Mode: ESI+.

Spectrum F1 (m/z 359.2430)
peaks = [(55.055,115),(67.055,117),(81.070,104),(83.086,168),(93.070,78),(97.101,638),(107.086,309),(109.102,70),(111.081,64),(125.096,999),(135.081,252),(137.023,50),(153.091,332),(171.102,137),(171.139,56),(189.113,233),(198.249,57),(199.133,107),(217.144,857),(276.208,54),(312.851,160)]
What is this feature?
C19H35O6+; most likely C19H34O6 as [M+H]+. No structure assigned. Likely class: Fatty Acyls. (p = 0.96). Eluted at 5.2 min.
Peak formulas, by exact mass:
  217.144 C11H21O4+
  199.133 C11H19O3+
  189.113 C9H17O4+
  171.139 C10H19O2+
  171.102 C9H15O3+
  153.091 C9H13O2+
  137.023 C7H5O3+
  135.081 C9H11O+
  125.096 C8H13O+
  111.081 C7H11O+
  109.102 C8H13+
  107.086 C8H11+
  97.101 C7H13+
  93.070 C7H9+
  83.086 C6H11+
  81.070 C6H9+
  67.055 C5H7+
  55.055 C4H7+
Candidates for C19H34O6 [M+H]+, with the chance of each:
  CCOC(=O)CCCCCCCC(=O)OCCCCCCCC(=O)O (in silico), p=15%
  CCOC(=O)CCCCCCCOC(=O)CCCCCCCC(=O)O (in silico), p=4%
  something else, p=81%

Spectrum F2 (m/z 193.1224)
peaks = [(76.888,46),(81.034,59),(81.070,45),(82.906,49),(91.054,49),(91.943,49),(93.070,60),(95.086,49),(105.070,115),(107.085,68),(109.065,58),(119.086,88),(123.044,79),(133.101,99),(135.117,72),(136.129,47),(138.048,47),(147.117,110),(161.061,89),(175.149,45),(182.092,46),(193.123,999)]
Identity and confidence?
The ion is C12H17O2+. (p = 0.99). Eluted at 5.2 min.
Peak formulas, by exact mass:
  193.123 C12H17O2+ (precursor)
  147.117 C11H15+ (loss of CH2O2)
  135.117 C10H15+ (loss of C2H2O2)
  133.101 C10H13+ (loss of C2H4O2)
  123.044 C7H7O2+ (loss of C5H10)
  119.086 C9H11+ (loss of C3H6O2)
  109.065 C7H9O+ (loss of C5H8O)
  107.085 C8H11+ (loss of C4H6O2)
  105.070 C8H9+ (loss of C4H8O2)
  95.086 C7H11+ (loss of C5H6O2)
  93.070 C7H9+
  91.054 C7H7+
  81.070 C6H9+
  81.034 C5H5O+

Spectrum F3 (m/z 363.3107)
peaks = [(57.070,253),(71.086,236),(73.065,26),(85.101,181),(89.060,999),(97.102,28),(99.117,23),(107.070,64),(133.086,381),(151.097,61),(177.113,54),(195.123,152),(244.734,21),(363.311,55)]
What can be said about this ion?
[M+H]+ of 3,6,9,12-Tetraoxatetracosan-1-ol (C20H42O5); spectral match. CCCCCCCCCCCCOCCOCCOCCOCCO Chain isomers are possible. Eluted at 5.2 min.
Peak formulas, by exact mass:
  363.311 C20H43O5+ (precursor)
  195.123 C8H19O5+
  151.097 C6H15O4+
  107.070 C4H11O3+
  99.117 C7H15+
  97.102 C7H13+
  85.101 C6H13+
  73.065 C4H9O+
  71.086 C5H11+
  57.070 C4H9+

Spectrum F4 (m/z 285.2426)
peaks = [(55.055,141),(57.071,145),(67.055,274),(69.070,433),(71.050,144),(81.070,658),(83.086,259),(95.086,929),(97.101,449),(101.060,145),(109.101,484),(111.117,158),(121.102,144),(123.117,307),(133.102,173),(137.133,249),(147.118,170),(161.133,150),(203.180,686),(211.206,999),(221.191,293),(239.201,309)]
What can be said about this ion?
C17H33O3+; most likely C17H32O3 as [M+H]+. No structure assigned. (p = 0.75). Eluted at 5.3 min.
Peak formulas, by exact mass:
  239.201 C15H27O2+ (loss of C2H6O)
  221.191 C15H25O+ (loss of C2H8O2)
  211.206 C14H27O+ (loss of C3H6O2)
  203.180 C15H23+ (loss of C2H10O3)
  147.118 C11H15+
  137.133 C10H17+
  133.102 C10H13+
  123.117 C9H15+
  121.102 C9H13+
  111.117 C8H15+
  109.101 C8H13+
  101.060 C5H9O2+
  97.101 C7H13+
  95.086 C7H11+
  83.086 C6H11+
  81.070 C6H9+
  71.050 C4H7O+
  69.070 C5H9+
  67.055 C5H7+
  57.071 C4H9+
  55.055 C4H7+

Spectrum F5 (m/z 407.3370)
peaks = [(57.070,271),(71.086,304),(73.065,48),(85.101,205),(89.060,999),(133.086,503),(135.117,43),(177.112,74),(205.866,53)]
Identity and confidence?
C22H46O6, seen as [M+H]+. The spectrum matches Laureth-5, CCCCCCCCCCCCOCCOCCOCCOCCOCCO (MSI level 2). Chain, branch and double-bond positions are not determined. Eluted at 5.3 min.
Peak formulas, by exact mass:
  85.101 C6H13+
  73.065 C4H9O+
  71.086 C5H11+
  57.070 C4H9+

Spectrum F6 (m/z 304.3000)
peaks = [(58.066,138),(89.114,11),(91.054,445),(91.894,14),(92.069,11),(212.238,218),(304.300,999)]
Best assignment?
Benzododecinium, CCCCCCCCCCCC[N+](C)(C)Cc1ccccc1 or a close isomer (C21H38N, [M]+). Likely class: Benzene and substituted derivatives. (p = 0.97). Eluted at 5.3 min.
Peak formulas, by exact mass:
  304.300 C21H38N+ (precursor)
  212.238 C14H30N+ (loss of C7H8)
  91.054 C7H7+
  58.066 C3H8N+
Candidates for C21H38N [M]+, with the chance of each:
  Benzododecinium, CCCCCCCCCCCC[N+](C)(C)Cc1ccccc1, p=97%
  something else, p=3%

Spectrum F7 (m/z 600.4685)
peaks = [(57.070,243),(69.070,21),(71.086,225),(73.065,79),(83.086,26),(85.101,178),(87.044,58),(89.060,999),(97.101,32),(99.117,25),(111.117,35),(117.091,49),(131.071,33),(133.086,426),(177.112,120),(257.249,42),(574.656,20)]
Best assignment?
Neutral formula C30H62O10 ([M+NH4]+); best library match Polidocanol, SMILES CCCCCCCCCCCCOCCOCCOCCOCCOCCOCCOCCOCCOCCO. The spectrum does not place double bonds or branches. Belongs to Organic oxygen compounds / Organooxygen compounds. Eluted at 5.4 min.
Peak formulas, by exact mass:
  177.112 C8H17O4+
  133.086 C6H13O3+
  131.071 C6H11O3+
  117.091 C6H13O2+
  111.117 C8H15+
  99.117 C7H15+
  97.101 C7H13+
  89.060 C4H9O2+
  87.044 C4H7O2+
  85.101 C6H13+
  83.086 C6H11+
  73.065 C4H9O+
  71.086 C5H11+
  69.070 C5H9+
  57.070 C4H9+

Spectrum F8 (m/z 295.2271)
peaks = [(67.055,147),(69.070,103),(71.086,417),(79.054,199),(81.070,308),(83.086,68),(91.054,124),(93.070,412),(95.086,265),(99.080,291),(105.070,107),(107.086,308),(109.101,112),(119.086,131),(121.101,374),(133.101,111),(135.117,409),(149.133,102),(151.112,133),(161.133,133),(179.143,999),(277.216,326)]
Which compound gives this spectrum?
FA 18:3;O, C18H30O3, [M+H]+ (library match). Only the carbons, unsaturation and extra oxygens of the chain are known. (fatty acid). Eluted at 5.4 min.
Peak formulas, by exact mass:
  277.216 C18H29O2+ (loss of H2O)
  179.143 C12H19O+
  161.133 C12H17+
  151.112 C10H15O+
  149.133 C11H17+
  135.117 C10H15+
  133.101 C10H13+
  121.101 C9H13+
  119.086 C9H11+
  109.101 C8H13+
  107.086 C8H11+
  105.070 C8H9+
  99.080 C6H11O+
  95.086 C7H11+
  93.070 C7H9+
  91.054 C7H7+
  83.086 C6H11+
  81.070 C6H9+
  79.054 C6H7+
  71.086 C5H11+
  69.070 C5H9+
  67.055 C5H7+

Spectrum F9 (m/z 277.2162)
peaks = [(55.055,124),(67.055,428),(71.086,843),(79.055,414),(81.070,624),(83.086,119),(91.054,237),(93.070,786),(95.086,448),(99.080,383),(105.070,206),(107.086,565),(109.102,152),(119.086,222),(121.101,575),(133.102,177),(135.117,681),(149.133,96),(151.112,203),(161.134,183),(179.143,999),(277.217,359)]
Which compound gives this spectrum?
The ion is C18H29O2+. (p = 1.00). Eluted at 5.4 min.
Peak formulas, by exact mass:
  277.217 C18H29O2+ (precursor)
  179.143 C12H19O+ (loss of C6H10O)
  161.134 C12H17+
  151.112 C10H15O+
  149.133 C11H17+
  135.117 C10H15+
  133.102 C10H13+
  121.101 C9H13+
  119.086 C9H11+
  109.102 C8H13+
  107.086 C8H11+
  105.070 C8H9+
  99.080 C6H11O+
  95.086 C7H11+
  93.070 C7H9+
  91.054 C7H7+
  83.086 C6H11+
  81.070 C6H9+
  79.055 C6H7+
  71.086 C5H11+
  67.055 C5H7+
  55.055 C4H7+

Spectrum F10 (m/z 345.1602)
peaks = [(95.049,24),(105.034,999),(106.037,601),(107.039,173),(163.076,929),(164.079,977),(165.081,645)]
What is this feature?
No confident match or formula. Eluted at 5.5 min.

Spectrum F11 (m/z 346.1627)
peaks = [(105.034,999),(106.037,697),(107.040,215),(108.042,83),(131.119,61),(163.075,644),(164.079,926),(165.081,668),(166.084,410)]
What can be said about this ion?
Unassigned. Eluted at 5.5 min.

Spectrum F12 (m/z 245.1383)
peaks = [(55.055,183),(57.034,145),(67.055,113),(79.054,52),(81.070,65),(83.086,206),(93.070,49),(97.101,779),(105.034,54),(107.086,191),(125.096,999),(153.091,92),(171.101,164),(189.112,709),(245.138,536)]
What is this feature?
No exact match. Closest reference: Diethyl 2-methyl-3-oxosuccinate, CCOC(=O)C(=O)C(C)C(=O)OCC ([M+H]+ 203.0914), shifted by +42.0470 (+C3H6). 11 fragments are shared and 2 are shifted. Ion C12H21O5+, neutral C12H20O5. Treat the relationship as a lead only. Eluted at 5.5 min.
Peak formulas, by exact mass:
  245.138 C12H21O5+ (precursor)
  189.112 C9H17O4+ (loss of C3H4O)
  171.101 C9H15O3+ (loss of C3H6O2)
  153.091 C9H13O2+ (loss of C3H8O3)
  125.096 C8H13O+
  107.086 C8H11+
  97.101 C7H13+
  93.070 C7H9+
  83.086 C6H11+
  81.070 C6H9+
  79.054 C6H7+
  67.055 C5H7+
  57.034 C3H5O+
  55.055 C4H7+

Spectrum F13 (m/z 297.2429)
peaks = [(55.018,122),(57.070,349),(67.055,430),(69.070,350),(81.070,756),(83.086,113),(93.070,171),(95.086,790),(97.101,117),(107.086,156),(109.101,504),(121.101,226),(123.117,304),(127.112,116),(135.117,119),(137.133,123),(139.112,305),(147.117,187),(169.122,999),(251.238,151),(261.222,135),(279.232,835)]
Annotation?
The ion is C18H33O3+. (p = 1.00). Eluted at 5.7 min.
Peak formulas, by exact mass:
  279.232 C18H31O2+ (loss of H2O)
  261.222 C18H29O+ (loss of 2 H2O)
  251.238 C17H31O+ (loss of CH2O2)
  169.122 C10H17O2+
  147.117 C11H15+
  139.112 C9H15O+
  137.133 C10H17+
  135.117 C10H15+
  127.112 C8H15O+
  123.117 C9H15+
  121.101 C9H13+
  109.101 C8H13+
  107.086 C8H11+
  97.101 C7H13+
  95.086 C7H11+
  93.070 C7H9+
  83.086 C6H11+
  81.070 C6H9+
  69.070 C5H9+
  67.055 C5H7+
  57.070 C4H9+
  55.018 C3H3O+

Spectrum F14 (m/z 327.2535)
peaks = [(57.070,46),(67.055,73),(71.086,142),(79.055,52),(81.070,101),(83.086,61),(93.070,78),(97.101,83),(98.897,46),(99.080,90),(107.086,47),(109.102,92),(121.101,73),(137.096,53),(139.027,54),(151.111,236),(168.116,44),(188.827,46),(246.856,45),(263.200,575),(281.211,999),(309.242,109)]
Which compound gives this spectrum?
C19H35O4+; most likely C19H34O4 as [M+H]+. No structure assigned. Likely class: Fatty Acyls. (p = 0.95). Eluted at 5.8 min.
Peak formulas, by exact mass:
  281.211 C17H29O3+ (loss of C2H6O)
  263.200 C17H27O2+ (loss of C2H8O2)
  151.111 C10H15O+
  137.096 C9H13O+
  121.101 C9H13+
  109.102 C8H13+
  107.086 C8H11+
  99.080 C6H11O+
  97.101 C7H13+
  93.070 C7H9+
  83.086 C6H11+
  81.070 C6H9+
  79.055 C6H7+
  71.086 C5H11+
  67.055 C5H7+
  57.070 C4H9+

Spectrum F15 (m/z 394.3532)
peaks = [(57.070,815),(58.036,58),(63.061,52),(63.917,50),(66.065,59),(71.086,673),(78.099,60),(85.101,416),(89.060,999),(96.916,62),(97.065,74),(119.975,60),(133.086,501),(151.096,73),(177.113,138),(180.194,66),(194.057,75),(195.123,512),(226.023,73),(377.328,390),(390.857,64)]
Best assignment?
C21H48NO5+; most likely C21H44O5 as [M+NH4]+. No structure assigned. Likely class: Organooxygen compounds. (p = 0.96). Eluted at 5.9 min.
Peak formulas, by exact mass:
  377.328 C21H45O5+ (loss of NH3)
  195.123 C8H19O5+
  151.096 C6H15O4+
  97.065 C6H9O+
  85.101 C6H13+
  71.086 C5H11+
  57.070 C4H9+
Candidates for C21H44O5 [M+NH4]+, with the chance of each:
  2-[2-[2-(2-tridecoxyethoxy)ethoxy]ethoxy]ethanol, CCCCCCCCCCCCCOCCOCCOCCOCCO, p=30%
  2-[2-[2-[2-(11-methyldodecoxy)ethoxy]ethoxy]ethoxy]ethanol, CC(C)CCCCCCCCCCOCCOCCOCCOCCO, p=5%
  something else, p=65%

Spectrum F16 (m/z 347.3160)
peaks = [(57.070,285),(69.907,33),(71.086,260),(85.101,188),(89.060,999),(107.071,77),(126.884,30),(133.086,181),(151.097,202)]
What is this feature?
The ion is C20H43O4+. Likely class: Organooxygen compounds. (p = 1.00). Eluted at 5.9 min.
Peak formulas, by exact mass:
  151.097 C6H15O4+
  107.071 C4H11O3+
  85.101 C6H13+
  71.086 C5H11+
  57.070 C4H9+

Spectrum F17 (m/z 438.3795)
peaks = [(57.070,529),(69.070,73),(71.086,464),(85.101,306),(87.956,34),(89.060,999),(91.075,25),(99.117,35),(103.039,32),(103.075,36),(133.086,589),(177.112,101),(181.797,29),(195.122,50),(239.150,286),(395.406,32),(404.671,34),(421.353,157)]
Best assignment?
C23H52NO6+; most likely C23H48O6 as [M+NH4]+. No structure assigned. Likely class: Organooxygen compounds. (p = 0.98). Eluted at 5.9 min.
Peak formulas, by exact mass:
  421.353 C23H49O6+ (loss of NH3)
  239.150 C10H23O6+
  195.122 C8H19O5+
  85.101 C6H13+
  71.086 C5H11+
  69.070 C5H9+
  57.070 C4H9+
Candidates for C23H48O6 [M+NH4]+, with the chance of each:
  2-[2-[2-[2-(2-tridecoxyethoxy)ethoxy]ethoxy]ethoxy]ethanol, CCCCCCCCCCCCCOCCOCCOCCOCCOCCO, p=30%
  something else, p=70%

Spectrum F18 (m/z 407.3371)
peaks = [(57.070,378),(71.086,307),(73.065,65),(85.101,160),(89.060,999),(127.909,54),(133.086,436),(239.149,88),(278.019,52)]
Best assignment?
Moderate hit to Laureth-5, CCCCCCCCCCCCOCCOCCOCCOCCOCCO; C22H46O6 as [M+H]+. The formula is firmer than the structure. The spectrum does not place double bonds or branches. Eluted at 5.9 min.
Peak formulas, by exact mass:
  239.149 C10H23O6+
  85.101 C6H13+
  73.065 C4H9O+
  71.086 C5H11+
  57.070 C4H9+

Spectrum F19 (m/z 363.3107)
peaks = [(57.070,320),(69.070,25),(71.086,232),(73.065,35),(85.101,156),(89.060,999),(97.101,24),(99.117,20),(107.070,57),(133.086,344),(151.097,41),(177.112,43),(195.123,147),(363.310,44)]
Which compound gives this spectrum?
3,6,9,12-Tetraoxatetracosan-1-ol, C20H42O5, [M+H]+, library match (level 2). SMILES CCCCCCCCCCCCOCCOCCOCCOCCO The spectrum does not place double bonds or branches. Eluted at 5.9 min.
Peak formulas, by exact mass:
  363.310 C20H43O5+ (precursor)
  195.123 C8H19O5+
  151.097 C6H15O4+
  107.070 C4H11O3+
  99.117 C7H15+
  97.101 C7H13+
  85.101 C6H13+
  73.065 C4H9O+
  71.086 C5H11+
  69.070 C5H9+
  57.070 C4H9+

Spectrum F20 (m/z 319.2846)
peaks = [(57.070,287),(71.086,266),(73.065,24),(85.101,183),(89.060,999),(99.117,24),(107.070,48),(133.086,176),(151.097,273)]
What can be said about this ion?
[M+H]+, C18H38O4, CCCCCCCCCCCCOCCOCCOCCO, Triethylene Glycol Monododecyl Ether [level 2] Branching and double-bond position are not determined by this spectrum. Eluted at 6.0 min.
Peak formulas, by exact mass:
  151.097 C6H15O4+
  107.070 C4H11O3+
  99.117 C7H15+
  85.101 C6H13+
  73.065 C4H9O+
  71.086 C5H11+
  57.070 C4H9+

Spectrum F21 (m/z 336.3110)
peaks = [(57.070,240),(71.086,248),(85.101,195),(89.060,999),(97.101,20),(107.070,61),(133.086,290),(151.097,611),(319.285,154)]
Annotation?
Triethylene Glycol Monododecyl Ether, CCCCCCCCCCCCOCCOCCOCCO or a close isomer (C18H38O4, [M+NH4]+). Likely class: Organooxygen compounds. (p = 0.93). Eluted at 6.0 min.
Peak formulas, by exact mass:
  319.285 C18H39O4+ (loss of NH3)
  151.097 C6H15O4+
  107.070 C4H11O3+
  85.101 C6H13+
  71.086 C5H11+
  57.070 C4H9+
Candidates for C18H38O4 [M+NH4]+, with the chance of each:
  Triethylene Glycol Monododecyl Ether, CCCCCCCCCCCCOCCOCCOCCO, p=45%
  2-[2-[2-(10-methylundecoxy)ethoxy]ethoxy]ethanol, CC(C)CCCCCCCCCOCCOCCOCCO, p=6%
  2-[2-[2-(3-methylundecoxy)ethoxy]ethoxy]ethanol, CCCCCCCCC(C)CCOCCOCCOCCO, p=5%
  2-[2-[2-(9-methylundecoxy)ethoxy]ethoxy]ethanol, CCC(C)CCCCCCCCOCCOCCOCCO, p=4%
  2-[2-[2-(5-methylundecoxy)ethoxy]ethoxy]ethanol, CCCCCCC(C)CCCCOCCOCCOCCO, p=3%
  something else, p=37%

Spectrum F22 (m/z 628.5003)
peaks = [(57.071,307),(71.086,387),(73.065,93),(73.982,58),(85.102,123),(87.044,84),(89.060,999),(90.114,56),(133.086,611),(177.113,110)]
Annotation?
C32H70NO10+; most likely C32H66O10 as [M+NH4]+. No structure assigned. Likely class: Organooxygen compounds. (p = 0.96). Eluted at 6.0 min.
Peak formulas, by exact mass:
  177.113 C8H17O4+
  133.086 C6H13O3+
  89.060 C4H9O2+
  87.044 C4H7O2+
  85.102 C6H13+
  73.065 C4H9O+
  71.086 C5H11+
  57.071 C4H9+
Candidates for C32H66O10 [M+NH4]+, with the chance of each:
  CCCCCCCCCCCCCCOCCOCCOCCOCCOCCOCCOCCOCCOCCO, p=50%
  something else, p=50%

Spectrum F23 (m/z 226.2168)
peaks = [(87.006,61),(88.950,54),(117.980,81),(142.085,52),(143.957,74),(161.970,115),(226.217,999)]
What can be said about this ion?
No annotation. Eluted at 6.3 min.

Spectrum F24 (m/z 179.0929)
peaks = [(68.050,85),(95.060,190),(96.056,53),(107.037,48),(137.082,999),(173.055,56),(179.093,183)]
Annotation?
The ion is C8H11N4O+. (p = 1.00). Eluted at 7.6 min.
Peak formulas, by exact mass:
  179.093 C8H11N4O+ (precursor)
  137.082 C6H9N4+ (loss of C2H2O)
  96.056 C4H6N3+ (loss of C4H5NO)
  95.060 C5H7N2+ (loss of C3H4N2O)
  68.050 C4H6N+

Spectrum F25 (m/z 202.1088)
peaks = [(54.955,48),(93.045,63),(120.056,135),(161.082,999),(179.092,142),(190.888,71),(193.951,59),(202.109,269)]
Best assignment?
The ion is C10H12N5+. (p = 1.00). Eluted at 7.9 min.
Peak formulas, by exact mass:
  202.109 C10H12N5+ (precursor)
  161.082 C8H9N4+ (loss of C2H3N)
  120.056 C6H6N3+ (loss of C4H6N2)
  93.045 C5H5N2+

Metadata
Organism: Homo sapiens
Acquired on: Q Exactive
Study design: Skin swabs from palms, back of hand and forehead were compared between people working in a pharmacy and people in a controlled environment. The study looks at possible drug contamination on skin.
Material: skin swab
Data set: Pharm vs Control Skin study
